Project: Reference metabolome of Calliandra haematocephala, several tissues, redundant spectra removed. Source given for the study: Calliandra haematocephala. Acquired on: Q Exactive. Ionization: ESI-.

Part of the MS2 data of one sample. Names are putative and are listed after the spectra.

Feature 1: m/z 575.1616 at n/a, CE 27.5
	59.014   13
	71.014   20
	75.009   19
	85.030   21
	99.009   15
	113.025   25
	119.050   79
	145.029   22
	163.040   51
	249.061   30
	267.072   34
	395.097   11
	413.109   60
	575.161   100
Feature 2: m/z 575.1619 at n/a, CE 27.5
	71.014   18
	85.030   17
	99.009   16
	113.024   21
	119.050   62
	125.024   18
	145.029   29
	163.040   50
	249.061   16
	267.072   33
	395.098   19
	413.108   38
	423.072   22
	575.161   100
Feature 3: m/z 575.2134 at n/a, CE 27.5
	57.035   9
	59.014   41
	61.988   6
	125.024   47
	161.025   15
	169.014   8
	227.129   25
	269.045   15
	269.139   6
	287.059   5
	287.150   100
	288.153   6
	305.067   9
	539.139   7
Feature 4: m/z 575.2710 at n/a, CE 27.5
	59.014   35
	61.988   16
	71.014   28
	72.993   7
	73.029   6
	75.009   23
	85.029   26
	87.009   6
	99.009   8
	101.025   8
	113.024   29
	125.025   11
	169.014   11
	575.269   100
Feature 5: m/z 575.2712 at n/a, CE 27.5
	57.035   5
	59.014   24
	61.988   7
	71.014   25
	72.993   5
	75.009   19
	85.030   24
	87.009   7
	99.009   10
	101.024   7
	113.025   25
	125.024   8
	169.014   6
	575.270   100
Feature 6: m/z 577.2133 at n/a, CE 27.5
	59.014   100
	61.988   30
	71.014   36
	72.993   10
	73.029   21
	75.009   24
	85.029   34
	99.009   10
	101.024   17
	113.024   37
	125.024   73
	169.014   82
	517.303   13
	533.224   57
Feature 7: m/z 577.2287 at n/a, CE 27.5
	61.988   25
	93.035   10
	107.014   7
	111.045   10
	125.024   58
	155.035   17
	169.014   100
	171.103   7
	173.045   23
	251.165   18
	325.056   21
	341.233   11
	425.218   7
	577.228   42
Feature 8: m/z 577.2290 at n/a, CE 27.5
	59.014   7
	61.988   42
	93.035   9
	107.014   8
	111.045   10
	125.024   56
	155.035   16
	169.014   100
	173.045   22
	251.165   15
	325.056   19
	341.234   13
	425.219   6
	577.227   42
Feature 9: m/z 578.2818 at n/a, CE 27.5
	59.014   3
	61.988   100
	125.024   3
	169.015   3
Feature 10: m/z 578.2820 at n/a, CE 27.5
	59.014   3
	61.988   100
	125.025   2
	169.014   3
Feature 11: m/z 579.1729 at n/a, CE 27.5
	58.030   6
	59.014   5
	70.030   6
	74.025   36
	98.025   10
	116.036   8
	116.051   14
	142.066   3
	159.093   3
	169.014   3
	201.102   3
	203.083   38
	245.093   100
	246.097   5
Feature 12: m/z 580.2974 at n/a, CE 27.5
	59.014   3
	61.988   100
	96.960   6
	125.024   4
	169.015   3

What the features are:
1 (575.1616): Ion C24H31O16-, likely [M-H]- of C24H32O16; structure open.
Peaks:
- 59.014: C2H3O2-
- 71.014: C3H3O2-
- 75.009: C2H3O3-
- 85.030: C4H5O2-
- 99.009: C4H3O3-
- 113.025: C5H5O3-
- 119.050: C8H7O-
- 145.029: C9H5O2-
- 163.040: C9H7O3-
- 249.061: C9H13O8-
- 267.072: C9H15O9-
- 413.109: C18H21O11-
- 575.161: C24H31O16- precursor
2 (575.1619): Ion C24H31O16-, likely [M-H]- of C24H32O16; structure open. (p = 0.99).
Peaks:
- 71.014: C3H3O2-
- 85.030: C4H5O2-
- 99.009: C4H3O3-
- 113.024: C5H5O3-
- 119.050: C8H7O-
- 125.024: C6H5O3-
- 145.029: C9H5O2-
- 163.040: C9H7O3-
- 249.061: C9H13O8-
- 267.072: C9H15O9-
- 575.161: C24H31O16- precursor
3 (575.2134): Best formula C29H36O12 as [M-H]-; not identified further.
Peaks:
- 57.035: C3H5O-
- 59.014: C2H3O2-
- 125.024: C6H5O3-
- 161.025: C9H5O3-
- 169.014: C7H5O5-
- 227.129: C12H19O4-
- 269.045: C15H9O5-
- 269.139: C14H21O5-
- 287.150: C14H23O6-
- 305.067: C15H13O7-
4 (575.2710): The ion is C27H43O13-.
Peaks:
- 59.014: C2H3O2-
- 71.014: C3H3O2-
- 72.993: C2HO3-
- 73.029: C3H5O2-
- 75.009: C2H3O3-
- 85.029: C4H5O2-
- 87.009: C3H3O3-
- 99.009: C4H3O3-
- 101.025: C4H5O3-
- 113.024: C5H5O3-
- 125.025: C6H5O3-
- 169.014: C7H5O5-
- 575.269: C27H43O13- precursor
5 (575.2712): The ion is C27H43O13-. (p = 0.98).
Peaks:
- 57.035: C3H5O-
- 59.014: C2H3O2-
- 71.014: C3H3O2-
- 72.993: C2HO3-
- 75.009: C2H3O3-
- 85.030: C4H5O2-
- 87.009: C3H3O3-
- 99.009: C4H3O3-
- 101.024: C4H5O3-
- 113.025: C5H5O3-
- 125.024: C6H5O3-
- 169.014: C7H5O5-
- 575.270: C27H43O13- precursor
6 (577.2133): Best ion formula, uncertain: C25H37O15-. (p = 0.81).
Peaks:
- 59.014: C2H3O2-
- 71.014: C3H3O2-
- 72.993: C2HO3-
- 73.029: C3H5O2-
- 75.009: C2H3O3-
- 85.029: C4H5O2-
- 99.009: C4H3O3-
- 101.024: C4H5O3-
- 113.024: C5H5O3-
- 125.024: C6H5O3-
- 169.014: C7H5O5-
- 533.224: C24H37O13-
7 (577.2287): The ion is C29H37O12-. (p = 0.98).
Peaks:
- 93.035: C6H5O-
- 111.045: C6H7O2-
- 125.024: C6H5O3-
- 155.035: C7H7O4-
- 169.014: C7H5O5-
- 171.103: C9H15O3-
- 173.045: C7H9O5-
- 251.165: C15H23O3-
- 325.056: C14H13O9-
- 425.218: C22H33O8-
- 577.228: C29H37O12- precursor
8 (577.2290): The ion is C29H37O12-.
Peaks:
- 59.014: C2H3O2-
- 93.035: C6H5O-
- 111.045: C6H7O2-
- 125.024: C6H5O3-
- 155.035: C7H7O4-
- 169.014: C7H5O5-
- 173.045: C7H9O5-
- 251.165: C15H23O3-
- 325.056: C14H13O9-
- 425.219: C22H33O8-
- 577.227: C29H37O12- precursor
9 (578.2818): Precursor ion composition C26H44NO13-; no structure assigned.
10 (578.2820): Formula only (level 4): ion C26H44NO13-; adduct uncertain.
11 (579.1729): The ion is C28H27N4O10-. (p = 0.95).
Peaks:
- 58.030: C2H4NO-
- 59.014: C2H3O2-
- 70.030: C3H4NO-
- 74.025: C2H4NO2-
- 98.025: C4H4NO2-
- 116.036: C4H6NO3-
- 116.051: C8H6N-
- 203.083: C11H11N2O2-
- 245.093: C13H13N2O3-
Chance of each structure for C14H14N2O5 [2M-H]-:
- Malonyltryptophan, O=C(O)CC(=O)NC(Cc1c[nH]c2ccccc12)C(=O)O: 0.30
- something else: 0.70
12 (580.2974): Level 4: C26H46NO13-.
